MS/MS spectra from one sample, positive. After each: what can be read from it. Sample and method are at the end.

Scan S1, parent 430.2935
m/z 76.0393:46 [C2H6NO2+], 145.1013:9 [C11H13+], 158.0811:40 [C7H12NO3+ (*C(C)CCC(=O)NCC(=O)O)], 159.1167:14 [C12H15+], 199.1479:26 [C15H19+], 209.1322:41 [C16H17+], 211.1480:12 [C16H19+], 213.1635:28 [C16H21+], 223.1478:9 [C17H19+], 225.1637:12 [C17H21+], 227.1429:41 [C16H19O+], 227.1785:21 [C17H23+], 229.1585:10 [C16H21O+], 241.1947:15 [C18H25+], 295.2416:11 [C22H31+], 319.2415:69 [C24H31+], 337.2519:100 [C24H33O+ (loss of C2H7NO3)], 412.2839:59 [C26H38NO3+ (loss of H2O)].
Assignment: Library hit: glycocholic acid; C26H43NO6; [M+H-2H2O]+; C(CC(C)C1CCC2C3C(O)CC4CC(O)CCC4(C)C3CC(O)C12C)C(=O)NCC(=O)O. Compound class: Lipids and lipid-like molecules / Steroids and steroid derivatives. RT 302 s.

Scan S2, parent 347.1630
m/z 213.0705:3, 263.1428:4, 272.1407:4, 273.1273:15 [C20H17O+ (loss of C3H6O2)], 290.1514:3, 291.1379:100 [C20H19O2+ (loss of C3H4O)], 293.1323:13 [C23H17+ (loss of 3 H2O)], 299.1433:23 [C22H19O+ (loss of CH4O2)], 311.1429:75 [C23H19O+ (loss of 2 H2O)], 317.1548:5, 329.1534:97 [C23H21O2+ (loss of H2O)], 347.1673:13 [C23H23O3+ precursor].
Assignment: The ion is best explained as C23H23O3+. RT 303 s.

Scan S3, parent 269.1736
m/z 81.0700:17 [C6H9+], 95.0856:16 [C7H11+], 107.0855:19 [C8H11+], 109.1011:20 [C8H13+], 135.0808:20 [C9H11O+], 136.0619:17, 149.0122:16, 149.0963:14 [C10H13O+], 177.0069:27, 177.0907:46, 187.0162:24, 187.1476:15 [C14H19+ (loss of CH6O4)], 195.1014:100 [C11H15O3+ (loss of C4H10O)], 205.1583:24 [C14H21O+ (loss of CH2O2 + H2O)], 228.2323:11, 228.9777:19, 233.1539:32 [C15H21O2+ (loss of 2 H2O)], 251.1256:10.
Assignment: The ion is C15H25O4+. RT 265 s.

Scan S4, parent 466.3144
m/z 76.0393:30 [C2H6NO2+], 85.0648:7 [C5H9O+], 158.0812:27 [C7H12NO3+ (*C(C)CCC(=O)NCC(=O)O)], 159.1169:11 [C12H15+], 199.1480:15 [C15H19+], 209.1323:34 [C16H17+], 211.1478:10 [C16H19+], 213.1635:26 [C16H21+], 223.1475:7 [C17H19+], 225.1638:7 [C17H21+], 227.1431:30 [C16H19O+], 227.1785:16 [C17H23+], 229.1589:7 [C16H21O+], 241.1950:10 [C18H25+], 295.2416:8, 319.2416:65 [C24H31+], 337.2520:100 [C24H33O+], 412.2841:82 [C26H38NO3+ (loss of 3 H2O)].
Assignment: Neutral formula C26H43NO6 ([M+H]+); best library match glycocholic acid, SMILES CC(CCC(=O)NCC(=O)O)C1CCC2C3C(O)CC4CC(O)CCC4(C)C3CC(O)C12C. (Lipids and lipid-like molecules > Steroids and steroid derivatives). RT 301 s.

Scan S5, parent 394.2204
m/z 136.0757:100 [C8H10NO+], 165.0548:12 [C9H9O3+], 182.0805:19 [C9H12NO3+], 330.2062:36 [C20H28NO3+ (loss of CH2O2 + H2O)].
Assignment: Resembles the [M+H]+ spectrum of 3-hydroxylauroyl tyrosine (CCCCCCCCCC(O)CC(=O)NC(Cc1ccc(O)cc1)C(=O)O, m/z 380.2431); the precursor differs by +O -H2. Formula C21H31NO6, [M+H]+. The scaffold is a hypothesis. RT 287 s.

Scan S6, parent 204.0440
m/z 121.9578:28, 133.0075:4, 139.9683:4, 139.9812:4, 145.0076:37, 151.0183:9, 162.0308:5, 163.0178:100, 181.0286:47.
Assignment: No confident match or formula. RT 279 s.

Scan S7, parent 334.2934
m/z 56.0498:1, 57.0702:1, 58.0654:3 [C3H8N+], 74.0600:2 [C3H8NO+], 86.0600:5 [C4H8NO+], 88.0756:3 [C4H10NO+], 104.0704:2 [C4H10NO2+], 118.0861:1, 132.1018:1, 162.1121:1 [C7H16NO3+], 166.1072:6 [C6H16NO4+], 228.2323:1, 242.2474:28 [C15H32NO+ (loss of C3H8O3)], 254.2481:1, 286.2735:11 [C17H36NO2+ (loss of CH4O2)], 316.2845:2 [C18H38NO3+ (loss of H2O)], 334.2945:100 [C18H40NO4+ precursor].
Assignment: The ion is C18H40NO4+. RT 321 s.

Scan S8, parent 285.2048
m/z 67.0543:12 [C5H7+], 81.0700:12 [C6H9+], 83.0856:7 [C6H11+], 93.0698:32 [C7H9+], 95.0855:9 [C7H11+], 107.0856:27 [C8H11+], 121.1012:49 [C9H13+], 131.0854:9 [C10H11+], 133.1014:19 [C10H13+], 135.1166:19 [C10H15+], 137.0958:10 [C9H13O+], 147.1168:17 [C11H15+], 151.1117:10 [C10H15O+], 203.1790:13 [C15H23+ (loss of CH6O4)], 213.1635:22 [C16H21+ (loss of H8O4)], 221.1895:9 [C15H25O+ (loss of CH2O2 + H2O)], 231.1740:16 [C16H23O+ (loss of 3 H2O)], 249.1846:100 [C16H25O2+ (loss of 2 H2O)].
Assignment: The ion is C16H29O4+. RT 298 s.

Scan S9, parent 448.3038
m/z 76.0393:38 [C2H6NO2+], 85.0648:8 [C5H9O+], 107.0857:9 [C8H11+], 158.0812:35 [C7H12NO3+ (*C(C)CCC(=O)NCC(=O)O)], 159.1169:12 [C12H15+], 199.1480:17 [C15H19+], 209.1323:43 [C16H17+], 211.1474:12 [C16H19+], 213.1635:28 [C16H21+], 223.1483:8 [C17H19+], 225.1639:12 [C17H21+], 227.1431:35 [C16H19O+], 227.1785:21 [C17H23+], 241.1950:12 [C18H25+], 295.2420:8 [C22H31+], 319.2417:70 [C24H31+], 337.2519:100 [C24H33O+], 412.2839:60 [C26H38NO3+ (loss of 2 H2O)].
Assignment: Level 2: glycocholic acid | C26H43NO6 | [M+H-H2O]+ | CC(CCC(=O)NCC(=O)O)C1CCC2C3C(O)CC4CC(O)CCC4(C)C3CC(O)C12C. RT 302 s.

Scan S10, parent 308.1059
m/z 211.0545:4, 229.0646:16 [C17H9O+ (loss of C5H5N)], 243.0810:3, 249.0700:17, 255.0805:13 [C19H11O+ (loss of C3H3N)], 266.0934:7, 267.0801:100 [C20H11O+ (loss of C2H3N)], 285.0909:26, 290.0969:5 [C22H12N+ (loss of H2O)].
Assignment: Precursor ion composition C22H14NO+; no structure assigned. RT 277 s.

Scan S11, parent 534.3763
m/z 70.0653:7 [C4H8N+], 161.0965:3, 281.2257:10 [C21H29+], 299.2360:25 [C21H31O+], 317.2470:21 [C21H33O2+], 427.3206:30 [C28H43O3+], 456.3477:26 [C29H46NO3+ (loss of C2H6O3)], 474.3573:100 [C29H48NO4+ (loss of C2H4O2)], 516.3647:10, 534.3788:18 [C31H52NO6+ precursor].
Assignment: The ion is C31H52NO6+. Class: Steroids and steroid derivatives. RT 282 s.

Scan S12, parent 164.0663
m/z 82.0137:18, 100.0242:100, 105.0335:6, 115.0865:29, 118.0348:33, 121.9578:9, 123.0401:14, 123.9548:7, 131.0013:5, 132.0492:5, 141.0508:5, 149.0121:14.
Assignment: No annotation. RT 266 s.

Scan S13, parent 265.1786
m/z 67.0543:20 [C5H7+], 79.0542:8 [C6H7+], 81.0698:24 [C6H9+], 93.0699:9 [C7H9+], 95.0855:31 [C7H11+], 107.0854:10 [C8H11+], 109.1011:20 [C8H13+], 121.1012:8 [C9H13+], 135.0802:8 [C9H11O+], 139.0753:100 [C8H11O2+], 145.1010:9 [C11H13+], 153.0909:61 [C9H13O2+], 165.0546:13 [C9H9O3+], 201.0718:21, 205.0859:25, 219.1012:18, 247.1690:8 [C16H23O2+ (loss of H2O)], 265.1790:14 [C16H25O3+ precursor].
Assignment: The ion is C16H25O3+. Possibly formed in the source. RT 308 s.

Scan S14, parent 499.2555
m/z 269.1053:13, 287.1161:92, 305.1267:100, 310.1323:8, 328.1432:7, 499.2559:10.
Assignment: No confident match or formula. RT 302 s.

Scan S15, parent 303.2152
m/z 81.0700:7 [C6H9+], 93.0697:14 [C7H9+], 95.0858:7 [C7H11+], 107.0856:11 [C8H11+], 119.0854:12 [C9H11+], 121.1013:38 [C9H13+], 133.1015:10 [C10H13+], 135.1165:8 [C10H15+], 147.1167:12 [C11H15+], 177.0550:11, 199.0653:7, 203.1433:7 [C14H19O+], 219.1752:10 [C15H23O+ (loss of CH8O4)], 220.1776:15, 239.0246:8, 249.1852:100 [C16H25O2+ (loss of 3 H2O)], 257.0327:10, 261.1109:10.
Assignment: C16H31O5+; most likely C16H30O5 as [M+H]+. No structure assigned. RT 298 s.

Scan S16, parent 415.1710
m/z 193.1198:15 [C10H18NaO2+], 244.0340:100 [C11H9NaO5+•], 245.0418:17 [C11H10NaO5+], 415.1721:22 [C21H28NaO7+ precursor].
Assignment: C21H28NaO7+; most likely C21H28O7 as [M+Na]+. No structure assigned. Class: Coumarins and derivatives. RT 285 s.
Chance of each structure for C21H28O7 [M+Na]+: CC(=CCOc1c(CCC(=O)O)c(O)cc2occc12)CCC(O)C(C)(C)O: 14%; COc1cc2ccc(=O)oc2c(OC)c1OCC=C(C)CCC(O)C(C)(C)O (in silico): 12%; Altissimacoumarin C, COc1cc2ccc(=O)oc2c(OC)c1OCC(O)C(C)(O)CCC=C(C)C: 5%; none of these: 69%

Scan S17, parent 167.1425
m/z 55.0545:10 [C4H7+], 57.0338:7 [C3H5O+], 67.0543:6 [C5H7+], 69.0699:29 [C5H9+ (loss of C6H10O)], 71.0491:7 [C4H7O+ (loss of C7H12)], 81.0698:16 [C6H9+ (loss of C5H10O)], 83.0854:29 [C6H11+ (loss of C5H8O)], 84.9596:11, 93.0698:22 [C7H9+ (loss of C4H10O)], 95.0854:17 [C7H11+ (loss of C4H8O)], 97.0647:10 [C6H9O+ (loss of C5H10)], 107.0854:23 [C8H11+ (loss of C3H8O)], 109.1011:16 [C8H13+ (loss of C3H6O)], 111.0804:15 [C7H11O+ (loss of C4H8)], 121.1011:18 [C9H13+ (loss of C2H6O)], 123.1168:9 [C9H15+ (loss of C2H4O)], 149.1324:91 [C11H17+ (loss of H2O)], 167.1429:100 [C11H19O+ precursor].
Assignment: The ion is C11H19O+. RT 302 s.

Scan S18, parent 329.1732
m/z 81.0698:27 [C6H9+], 93.0699:21 [C7H9+], 95.0854:48 [C7H11+], 105.0696:8 [C8H9+], 107.0855:15 [C8H11+], 109.1012:23 [C8H13+], 119.0854:8 [C9H11+], 133.1010:9 [C10H13+], 135.1167:18 [C10H15+], 145.1007:15 [C11H13+], 147.1170:33 [C11H15+], 187.1483:8 [C14H19+], 227.1793:45 [C17H23+], 229.1950:100 [C17H25+ (loss of C3O4)], 245.1889:32 [C17H25O+ (loss of C3O3)], 255.1736:34 [C18H23O+ (loss of C2H2O3)], 273.1845:92 [C18H25O2+ (loss of C2O2)], 301.1794:65 [C19H25O3+ (loss of CO)].
Assignment: The ion is C20H25O4+. RT 300 s.

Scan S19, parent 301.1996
m/z 81.0698:48 [C6H9+], 95.0855:71 [C7H11+], 107.0855:23 [C8H11+], 109.1011:61 [C8H13+], 113.0708:29, 121.1012:37 [C9H13+], 123.1166:18 [C9H15+], 135.1165:26 [C10H15+], 137.0962:19 [C9H13O+], 139.0754:100 [C8H11O2+], 153.0908:66 [C9H13O2+], 163.1484:25 [C12H19+], 187.0164:15, 201.1637:91 [C15H21+], 219.1741:55 [C15H23O+ (loss of CH6O4)], 237.1852:60 [C15H25O2+ (loss of CH2O2 + H2O)], 247.1694:29 [C16H23O2+ (loss of 3 H2O)], 265.1800:49 [C16H25O3+ (loss of 2 H2O)].
Assignment: C16H29O5+; most likely C16H28O5 as [M+H]+. No structure assigned. RT 309 s.
Chance of each structure for C16H28O5 [M+H]+: O=C(O)CCCCCCCC(=O)CCCCCCC(=O)O (in silico): 11%; none of these: 89%

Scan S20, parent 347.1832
m/z 81.0699:12 [C6H9+], 93.0701:6 [C7H9+], 95.0856:18 [C7H11+], 105.0698:4 [C8H9+], 109.1009:6 [C8H13+], 119.0857:5 [C9H11+], 121.1007:5 [C9H13+], 135.1169:12 [C10H15+], 147.1171:14 [C11H15+], 227.1788:27 [C17H23+], 229.1952:58 [C17H25+], 245.1898:29 [C17H25O+], 255.1739:22 [C18H23O+ (loss of C2H4O4)], 273.1844:100 [C18H25O2+ (loss of C2H2O3)], 291.1392:10, 301.1793:81 [C19H25O3+ (loss of CH2O2)], 329.1711:19, 347.1801:17.
Assignment: The ion is C20H27O5+. RT 300 s.

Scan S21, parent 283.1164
m/z 84.9595:6, 137.0963:12 [C9H13O+], 145.1013:7 [C11H13+], 151.1113:11 [C10H15O+], 165.0549:26 [C9H9O3+], 169.0495:12 [C8H9O4+], 179.0697:18 [C10H11O3+], 191.1067:66 [C12H15O2+ (loss of C2H4O4)], 201.0905:18 [C13H13O2+ (loss of CH6O4)], 205.0861:47 [C12H13O3+ (loss of C2H6O3)], 217.0494:12 [C12H9O4+ (loss of C2H10O2)], 218.0521:12, 219.1012:100 [C13H15O3+ (loss of CH2O2 + H2O)], 223.0961:46 [C12H15O4+ (loss of C2H4O2)], 229.0849:15 [C14H13O3+ (loss of 3 H2O)], 237.1119:62 [C13H17O4+ (loss of CH2O2)], 247.0966:49 [C14H15O4+ (loss of 2 H2O)], 265.1063:20 [C14H17O5+ (loss of H2O)].
Assignment: C14H19O6+; most likely C14H18O6 as [M+H]+. No structure assigned. RT 307 s.

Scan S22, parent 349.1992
m/z 51.0509:4, 79.0543:5 [C6H7+], 81.0699:11 [C6H9+], 95.0853:8 [C7H11+], 107.0854:7 [C8H11+], 113.0597:6 [C6H9O2+], 121.1010:11 [C9H13+], 149.0961:9 [C10H13O+], 165.0546:31 [C9H9O3+], 167.1067:9 [C10H15O2+], 232.7679:5, 257.1906:44 [C18H25O+ (loss of C2H4O4)], 257.2731:5, 285.1846:50 [C19H25O2+ (loss of CH2O2 + H2O)], 303.1948:100 [C19H27O3+ (loss of CH2O2)], 331.1534:30, 331.1899:14 [C20H27O4+ (loss of H2O)], 349.2007:56 [C20H29O5+ precursor].
Assignment: C20H29O5+; most likely C20H28O5 as [M+H]+. No structure assigned. RT 270 s.
Chance of each structure for C20H28O5 [M+H]+: Gibberellin A53, C=C1CC23CC1(O)CCC2C1(C)CCCC(C)(C(=O)O)C1C3C(=O)O: 14%; C=C1C(=O)OC23CCC4C(C)(C(=O)O)CCCC4(C)C2CCC1(O)C3: 9%; none of these: 77%

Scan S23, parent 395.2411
m/z 57.0703:10 [C4H9+], 71.0491:39 [C4H7O+], 83.0491:100 [C5H7O+], 101.0599:24 [C5H9O2+], 119.0855:19 [C9H11+], 133.1011:61 [C10H13+], 163.0598:22 [C6H11O5+], 175.1115:22 [C12H15O+], 177.1273:23 [C12H17O+], 203.1065:16 [C13H15O2+], 203.1788:18 [C15H23+], 221.1169:21 [C13H17O3+], 231.1744:40 [C16H23O+], 233.1895:38 [C16H25O+], 249.1850:35 [C16H25O2+], 277.1795:27 [C17H25O3+], 377.2303:73, 395.2426:24 [C22H35O6+ precursor].
Assignment: C22H35O6+; most likely C22H34O6 as [M+H]+. No structure assigned. RT 321 s.

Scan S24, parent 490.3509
m/z 70.0651:8 [C4H8N+], 161.0958:4, 165.0913:4, 178.1229:3, 255.2105:14 [C19H27+], 273.2210:29 [C19H29O+], 383.2939:31 [C26H39O2+], 412.3206:25 [C27H42NO2+ (loss of C2H6O3)], 430.3312:100 [C27H44NO3+ (loss of C2H4O2)], 472.3418:10 [C29H46NO4+ (loss of H2O)], 490.3525:24 [C29H48NO5+ precursor].
Assignment: The ion is C29H48NO5+. Class: Steroids and steroid derivatives. RT 306 s.

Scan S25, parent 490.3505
m/z 70.0652:8 [C4H8N+], 161.0962:5 [C11H13O+], 161.1321:7 [C12H17+], 165.0912:4 [C10H13O2+], 255.2107:9 [C19H27+], 273.2208:41 [C19H29O+], 383.2942:33 [C26H39O2+], 401.3035:4 [C26H41O3+ (loss of C3H7NO2)], 412.3207:28 [C27H42NO2+ (loss of C2H6O3)], 430.3309:100 [C27H44NO3+ (loss of C2H4O2)], 472.3405:13 [C29H46NO4+ (loss of H2O)], 490.3524:23 [C29H48NO5+ precursor].
Assignment: The ion is C29H48NO5+. Class: Steroids and steroid derivatives. RT 271 s.

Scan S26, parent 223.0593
m/z 55.0182:31 [C3H3O+], 109.9583:4, 139.9240:14, 141.9209:4, 149.0121:6, 149.0596:5 [C9H9O2+ (loss of C2H2O3)], 151.0387:4, 157.9346:8, 163.0389:60 [C9H7O3+ (loss of C2H4O2)], 177.0546:24 [C10H9O3+ (loss of CH2O2)], 205.0494:100 [C11H9O4+ (loss of H2O)].
Assignment: C11H11O5+; most likely C11H10O5 as [M+H]+. No structure assigned. RT 286 s.

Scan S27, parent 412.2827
m/z 76.0393:62 [C2H6NO2+], 107.0854:12 [C8H11+], 145.1011:12 [C11H13+], 158.0811:45 [C7H12NO3+], 159.1168:22 [C12H15+], 185.1325:14 [C14H17+], 199.1481:26 [C15H19+], 209.1321:52 [C16H17+], 211.1479:18 [C16H19+], 213.1637:34 [C16H21+], 225.1637:18 [C17H21+], 227.1429:44 [C16H19O+], 227.1785:28 [C17H23+], 241.1945:18 [C18H25+], 295.2412:16 [C22H31+], 319.2415:78 [C24H31+ (loss of C2H7NO3)], 337.2518:100 [C24H33O+ (loss of C2H5NO2)], 412.2831:54 [C26H38NO3+ precursor].
Assignment: The ion is C26H38NO3+. Class: Steroids and steroid derivatives. Possibly formed in the source. RT 301 s.

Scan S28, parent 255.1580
m/z 69.0700:16 [C5H9+], 81.0699:20 [C6H9+], 95.0856:15 [C7H11+], 97.0649:7 [C6H9O+], 107.0858:12 [C8H11+], 113.0710:17, 121.1010:11 [C9H13+], 125.0597:100 [C7H9O2+], 149.0123:15, 163.1480:21 [C12H19+ (loss of C2H4O4)], 173.1324:15 [C13H17+ (loss of CH6O4)], 181.1221:25 [C11H17O2+ (loss of C3H6O2)], 191.1430:30 [C13H19O+ (loss of CH2O2 + H2O)], 209.1535:18 [C13H21O2+ (loss of CH2O2)], 212.9999:12, 219.1376:12 [C14H19O2+ (loss of 2 H2O)], 237.1485:13 [C14H21O3+ (loss of H2O)], 255.1557:33.
Assignment: The ion is C14H23O4+. RT 269 s.

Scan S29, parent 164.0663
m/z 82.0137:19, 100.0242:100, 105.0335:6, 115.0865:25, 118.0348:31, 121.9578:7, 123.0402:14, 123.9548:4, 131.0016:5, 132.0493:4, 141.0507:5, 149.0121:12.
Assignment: Unassigned. RT 305 s.

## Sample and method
Organism or sample type: Pan troglodytes
Mass spectrometer: Q Exactive
Study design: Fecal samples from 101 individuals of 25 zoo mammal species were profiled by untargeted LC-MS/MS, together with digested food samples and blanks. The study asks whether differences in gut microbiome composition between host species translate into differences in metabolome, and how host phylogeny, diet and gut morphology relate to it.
Method: LC-MS/MS, Q Exactive, DDA
Material: feces
Extract: 50% methanol
Data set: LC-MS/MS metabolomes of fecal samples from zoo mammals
Tags: Feces
Accession: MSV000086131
